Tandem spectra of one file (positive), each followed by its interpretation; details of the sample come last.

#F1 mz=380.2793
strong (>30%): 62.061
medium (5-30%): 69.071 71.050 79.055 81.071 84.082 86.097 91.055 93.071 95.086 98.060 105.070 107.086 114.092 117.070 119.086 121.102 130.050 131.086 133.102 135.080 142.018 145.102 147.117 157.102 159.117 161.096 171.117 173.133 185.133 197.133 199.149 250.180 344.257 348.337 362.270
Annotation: Ion C22H38NO4+, likely [M+H]+ of C22H37NO4; structure open. Confidence 0.94. tR 11.8 min.
Peak assignments: 62.061: C2H8NO+ | 69.071: C5H9+ | 71.050: C4H7O+ | 79.055: C6H7+ | 81.071: C6H9+ | 84.082: C5H10N+ | 86.097: C5H12N+ | 91.055: C7H7+ | 93.071: C7H9+ | 95.086: C7H11+ | 98.060: C5H8NO+ | 105.070: C8H9+ | 107.086: C8H11+ | 114.092: C6H12NO+ | 117.070: C9H9+ | 119.086: C9H11+ | 121.102: C9H13+ | 130.050: C5H8NO3+ | 131.086: C10H11+ | 133.102: C10H13+ | 135.080: C9H11O+ | 145.102: C11H13+ | 147.117: C11H15+ | 157.102: C12H13+ | 159.117: C12H15+ | 161.096: C11H13O+ | 171.117: C13H15+ | 173.133: C13H17+ | 185.133: C14H17+ | 197.133: C15H17+ | 199.149: C15H19+ | 250.180: C15H24NO2+ | 362.270: C22H36NO3+

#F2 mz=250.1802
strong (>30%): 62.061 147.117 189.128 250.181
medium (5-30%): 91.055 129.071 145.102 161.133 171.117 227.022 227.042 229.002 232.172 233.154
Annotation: The ion is C15H24NO2+. Confidence 0.98. tR 11.8 min.
Peak assignments: 62.061: C2H8NO+ | 91.055: C7H7+ | 129.071: C10H9+ | 145.102: C11H13+ | 147.117: C11H15+ | 161.133: C12H17+ | 171.117: C13H15+ | 189.128: C13H17O+ | 232.172: C15H22NO+ | 233.154: C15H21O2+ | 250.181: C15H24NO2+ (precursor)

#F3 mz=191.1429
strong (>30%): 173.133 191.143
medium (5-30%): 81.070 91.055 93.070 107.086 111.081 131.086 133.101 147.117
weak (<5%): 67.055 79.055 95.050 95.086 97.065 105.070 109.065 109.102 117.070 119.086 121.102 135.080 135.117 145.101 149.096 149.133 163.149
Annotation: The ion is C13H19O+. Confidence 1.00. tR 11.8 min.
Peak assignments: 67.055: C5H7+ | 79.055: C6H7+ | 81.070: C6H9+ | 91.055: C7H7+ | 93.070: C7H9+ | 95.050: C6H7O+ | 95.086: C7H11+ | 97.065: C6H9O+ | 105.070: C8H9+ | 107.086: C8H11+ | 109.065: C7H9O+ | 109.102: C8H13+ | 111.081: C7H11O+ | 117.070: C9H9+ | 119.086: C9H11+ | 121.102: C9H13+ | 131.086: C10H11+ | 133.101: C10H13+ | 135.080: C9H11O+ | 135.117: C10H15+ | 145.101: C11H13+ | 147.117: C11H15+ | 149.096: C10H13O+ | 149.133: C11H17+ | 163.149: C12H19+ | 173.133: C13H17+ | 191.143: C13H19O+ (precursor)

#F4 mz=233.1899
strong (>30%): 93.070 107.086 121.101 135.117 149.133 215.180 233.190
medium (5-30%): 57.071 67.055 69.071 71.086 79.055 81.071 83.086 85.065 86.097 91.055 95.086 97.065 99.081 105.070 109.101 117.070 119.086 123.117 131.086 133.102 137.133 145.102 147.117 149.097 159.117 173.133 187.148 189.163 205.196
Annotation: The ion is C16H25O+. Confidence 1.00. tR 11.8 min.
Peak assignments: 57.071: C4H9+ | 67.055: C5H7+ | 69.071: C5H9+ | 71.086: C5H11+ | 79.055: C6H7+ | 81.071: C6H9+ | 83.086: C6H11+ | 85.065: C5H9O+ | 91.055: C7H7+ | 93.070: C7H9+ | 95.086: C7H11+ | 97.065: C6H9O+ | 99.081: C6H11O+ | 105.070: C8H9+ | 107.086: C8H11+ | 109.101: C8H13+ | 117.070: C9H9+ | 119.086: C9H11+ | 121.101: C9H13+ | 123.117: C9H15+ | 131.086: C10H11+ | 133.102: C10H13+ | 135.117: C10H15+ | 137.133: C10H17+ | 145.102: C11H13+ | 147.117: C11H15+ | 149.097: C10H13O+ | 149.133: C11H17+ | 159.117: C12H15+ | 173.133: C13H17+ | 187.148: C14H19+ | 205.196: C15H25+ | 215.180: C16H23+ | 233.190: C16H25O+ (precursor)

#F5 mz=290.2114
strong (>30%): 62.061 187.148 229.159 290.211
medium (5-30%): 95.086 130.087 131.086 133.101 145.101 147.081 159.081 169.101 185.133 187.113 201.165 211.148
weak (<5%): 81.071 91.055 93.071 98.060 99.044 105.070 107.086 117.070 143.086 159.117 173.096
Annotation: The ion is C18H28NO2+. Confidence 0.99. tR 11.8 min.
Peak assignments: 62.061: C2H8NO+ | 81.071: C6H9+ | 91.055: C7H7+ | 93.071: C7H9+ | 95.086: C7H11+ | 98.060: C5H8NO+ | 99.044: C5H7O2+ | 105.070: C8H9+ | 107.086: C8H11+ | 117.070: C9H9+ | 130.087: C6H12NO2+ | 131.086: C10H11+ | 133.101: C10H13+ | 143.086: C11H11+ | 145.101: C11H13+ | 147.081: C10H11O+ | 159.081: C11H11O+ | 159.117: C12H15+ | 173.096: C12H13O+ | 185.133: C14H17+ | 187.113: C13H15O+ | 187.148: C14H19+ | 201.165: C15H21+ | 211.148: C16H19+ | 229.159: C16H21O+ | 290.211: C18H28NO2+ (precursor)

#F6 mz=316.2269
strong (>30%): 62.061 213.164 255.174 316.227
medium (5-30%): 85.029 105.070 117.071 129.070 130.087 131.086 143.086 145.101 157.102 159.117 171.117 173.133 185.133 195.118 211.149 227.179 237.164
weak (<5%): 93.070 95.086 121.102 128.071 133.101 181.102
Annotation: The ion is C20H30NO2+. Confidence 0.99. tR 11.9 min.
Peak assignments: 62.061: C2H8NO+ | 85.029: C4H5O2+ | 93.070: C7H9+ | 95.086: C7H11+ | 105.070: C8H9+ | 117.071: C9H9+ | 121.102: C9H13+ | 128.071: C6H10NO2+ | 129.070: C10H9+ | 130.087: C6H12NO2+ | 131.086: C10H11+ | 133.101: C10H13+ | 143.086: C11H11+ | 145.101: C11H13+ | 157.102: C12H13+ | 159.117: C12H15+ | 171.117: C13H15+ | 173.133: C13H17+ | 185.133: C14H17+ | 211.149: C16H19+ | 213.164: C16H21+ | 237.164: C18H21+ | 255.174: C18H23O+ | 316.227: C20H30NO2+ (precursor)

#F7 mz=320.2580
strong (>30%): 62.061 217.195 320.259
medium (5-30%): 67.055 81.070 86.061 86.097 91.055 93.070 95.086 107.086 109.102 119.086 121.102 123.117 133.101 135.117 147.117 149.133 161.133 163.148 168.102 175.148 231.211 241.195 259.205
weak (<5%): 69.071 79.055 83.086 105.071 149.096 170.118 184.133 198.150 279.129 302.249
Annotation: NAE 18:4, C20H33NO2, [M+H]+; N-acylethanolamine by its class-specific fragments. tR 11.9 min.
Peak assignments: 62.061: C2H8NO+ | 67.055: C5H7+ | 69.071: C5H9+ | 79.055: C6H7+ | 81.070: C6H9+ | 83.086: C6H11+ | 86.061: C4H8NO+ | 91.055: C7H7+ | 93.070: C7H9+ | 95.086: C7H11+ | 105.071: C8H9+ | 107.086: C8H11+ | 109.102: C8H13+ | 119.086: C9H11+ | 121.102: C9H13+ | 123.117: C9H15+ | 133.101: C10H13+ | 135.117: C10H15+ | 147.117: C11H15+ | 149.133: C11H17+ | 161.133: C12H17+ | 163.148: C12H19+ | 168.102: C9H14NO2+ | 170.118: C9H16NO2+ | 175.148: C13H19+ | 184.133: C10H18NO2+ | 198.150: C11H20NO2+ | 217.195: C16H25+ | 241.195: C18H25+ | 302.249: C20H32NO+ | 320.259: C20H34NO2+ (precursor)

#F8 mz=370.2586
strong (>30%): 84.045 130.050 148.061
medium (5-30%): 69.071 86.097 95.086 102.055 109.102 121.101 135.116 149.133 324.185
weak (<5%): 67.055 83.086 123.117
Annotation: Ion C20H36NO5+, likely [M+H]+ of C20H35NO5; structure open. Confidence 0.96. tR 11.9 min.
Peak assignments: 67.055: C5H7+ | 69.071: C5H9+ | 83.086: C6H11+ | 84.045: C4H6NO+ | 86.097: C5H12N+ | 95.086: C7H11+ | 102.055: C4H8NO2+ | 109.102: C8H13+ | 121.101: C9H13+ | 123.117: C9H15+ | 130.050: C5H8NO3+ | 148.061: C5H10NO4+ | 149.133: C11H17+

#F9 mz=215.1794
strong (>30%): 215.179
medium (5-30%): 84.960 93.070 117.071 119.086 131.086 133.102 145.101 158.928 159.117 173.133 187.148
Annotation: The ion is C16H23+. Confidence 1.00. tR 11.9 min.
Peak assignments: 93.070: C7H9+ | 117.071: C9H9+ | 119.086: C9H11+ | 131.086: C10H11+ | 133.102: C10H13+ | 145.101: C11H13+ | 159.117: C12H15+ | 173.133: C13H17+ | 187.148: C14H19+ | 215.179: C16H23+ (precursor)

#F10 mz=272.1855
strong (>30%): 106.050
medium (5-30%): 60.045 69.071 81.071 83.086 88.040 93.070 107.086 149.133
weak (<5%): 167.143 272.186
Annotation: Ion C14H26NO4+, likely [M+H]+ of C14H25NO4; structure open. Confidence 0.83. tR 12.0 min.
Peak assignments: 60.045: C2H6NO+ | 69.071: C5H9+ | 81.071: C6H9+ | 83.086: C6H11+ | 88.040: C3H6NO2+ | 93.070: C7H9+ | 106.050: C3H8NO3+ | 107.086: C8H11+ | 149.133: C11H17+ | 167.143: C11H19O+ | 272.186: C14H26NO4+ (precursor)

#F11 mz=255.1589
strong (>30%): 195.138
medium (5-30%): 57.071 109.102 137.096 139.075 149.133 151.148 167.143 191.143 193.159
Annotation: Ion C14H23O4+, likely [M+H]+ of C14H22O4; structure open. Confidence 0.91. tR 12.0 min.
Peak assignments: 57.071: C4H9+ | 109.102: C8H13+ | 137.096: C9H13O+ | 139.075: C8H11O2+ | 149.133: C11H17+ | 151.148: C11H19+ | 167.143: C11H19O+ | 191.143: C13H19O+ | 193.159: C13H21O+ | 195.138: C12H19O2+

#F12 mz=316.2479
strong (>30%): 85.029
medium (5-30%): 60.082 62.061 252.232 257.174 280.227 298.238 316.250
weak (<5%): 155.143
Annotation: CAR 10:0, C17H33NO4, [M+H]+; acylcarnitine by its class-specific fragments. tR 12.0 min.
Peak assignments: 60.082: C3H10N+ | 62.061: C2H8NO+ | 85.029: C4H5O2+ | 155.143: C10H19O+ | 252.232: C16H30NO+ | 298.238: C17H32NO3+ | 316.250: C17H34NO4+ (precursor)

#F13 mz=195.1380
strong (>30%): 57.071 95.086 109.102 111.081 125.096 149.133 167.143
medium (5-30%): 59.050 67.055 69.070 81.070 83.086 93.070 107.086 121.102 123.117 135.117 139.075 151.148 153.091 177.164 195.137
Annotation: The ion is C12H19O2+. Confidence 1.00. May be an in-source fragment of F11. tR 12.0 min.
Peak assignments: 57.071: C4H9+ | 59.050: C3H7O+ | 67.055: C5H7+ | 69.070: C5H9+ | 81.070: C6H9+ | 83.086: C6H11+ | 93.070: C7H9+ | 95.086: C7H11+ | 107.086: C8H11+ | 109.102: C8H13+ | 111.081: C7H11O+ | 121.102: C9H13+ | 123.117: C9H15+ | 125.096: C8H13O+ | 135.117: C10H15+ | 139.075: C8H11O2+ | 149.133: C11H17+ | 151.148: C11H19+ | 153.091: C9H13O2+ | 167.143: C11H19O+ | 195.137: C12H19O2+ (precursor)

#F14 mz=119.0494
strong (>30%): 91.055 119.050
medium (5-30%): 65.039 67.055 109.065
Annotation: The ion is C8H7O+. Confidence 1.00. tR 12.0 min.
Peak assignments: 65.039: C5H5+ | 91.055: C7H7+ | 119.050: C8H7O+ (precursor)

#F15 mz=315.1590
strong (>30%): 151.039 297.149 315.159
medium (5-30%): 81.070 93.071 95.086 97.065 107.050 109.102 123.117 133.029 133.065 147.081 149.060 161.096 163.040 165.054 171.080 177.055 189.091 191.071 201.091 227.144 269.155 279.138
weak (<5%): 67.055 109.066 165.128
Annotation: The ion is C19H23O4+. Confidence 0.99. tR 12.1 min.
Peak assignments: 67.055: C5H7+ | 81.070: C6H9+ | 93.071: C7H9+ | 95.086: C7H11+ | 97.065: C6H9O+ | 107.050: C7H7O+ | 109.066: C7H9O+ | 109.102: C8H13+ | 123.117: C9H15+ | 133.029: C8H5O2+ | 133.065: C9H9O+ | 147.081: C10H11O+ | 149.060: C9H9O2+ | 151.039: C8H7O3+ | 161.096: C11H13O+ | 163.040: C9H7O3+ | 165.054: C9H9O3+ | 165.128: C11H17O+ | 171.080: C12H11O+ | 177.055: C10H9O3+ | 189.091: C12H13O2+ | 191.071: C11H11O3+ | 201.091: C13H13O2+ | 227.144: C16H19O+ | 269.155: C18H21O2+ | 279.138: C19H19O2+ | 315.159: C19H23O4+ (precursor)
Possible structures for C19H24O5 [M+H-H2O]+ (probability): CC(=CCc1cc(C(=O)O)ccc1O)CCC=C(C)CCC(=O)O (in silico) 0.19 | none of these 0.81

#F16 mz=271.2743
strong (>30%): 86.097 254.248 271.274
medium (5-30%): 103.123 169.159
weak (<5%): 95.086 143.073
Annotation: Ion C16H35N2O+, likely [M+H]+ of C16H34N2O; structure open. Class: Fatty Acyls. Confidence 0.98. tR 12.1 min.
Peak assignments: 86.097: C5H12N+ | 95.086: C7H11+ | 103.123: C5H15N2+ | 169.159: C11H21O+ | 254.248: C16H32NO+ | 271.274: C16H35N2O+ (precursor)
Possible structures for C16H34N2O [M+H]+ (probability): CCCCCCCCCCC(=O)NCCCCCN (in silico) 0.13 | none of these 0.87

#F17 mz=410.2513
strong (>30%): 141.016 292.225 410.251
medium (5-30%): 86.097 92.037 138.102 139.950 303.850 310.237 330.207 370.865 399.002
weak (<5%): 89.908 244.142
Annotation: The ion is C20H37NNaO6+. Another ion of the same compound would help confirm this. Confidence 0.90. tR 12.1 min.
Peak assignments: 86.097: C5H12N+ | 141.016: C4H6NaO4+ | 310.237: C16H33NNaO3+ | 410.251: C20H37NNaO6+ (precursor)

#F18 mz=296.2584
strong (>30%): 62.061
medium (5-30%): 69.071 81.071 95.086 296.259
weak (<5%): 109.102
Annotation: N-acylethanolamine; NAE 16:2; C18H33NO2; [M+H]+. Double-bond position and branching are not determined. tR 12.1 min.
Peak assignments: 62.061: C2H8NO+ | 69.071: C5H9+ | 81.071: C6H9+ | 95.086: C7H11+ | 109.102: C8H13+ | 296.259: C18H34NO2+ (precursor)

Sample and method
Sample origin: Caenorhabditis elegans
MS platform: Q Exactive HF
Material: spent medium (exo-metabolome)
Genotype: glo-1 null mutant
Method: MS2 acquisition: top5
Project: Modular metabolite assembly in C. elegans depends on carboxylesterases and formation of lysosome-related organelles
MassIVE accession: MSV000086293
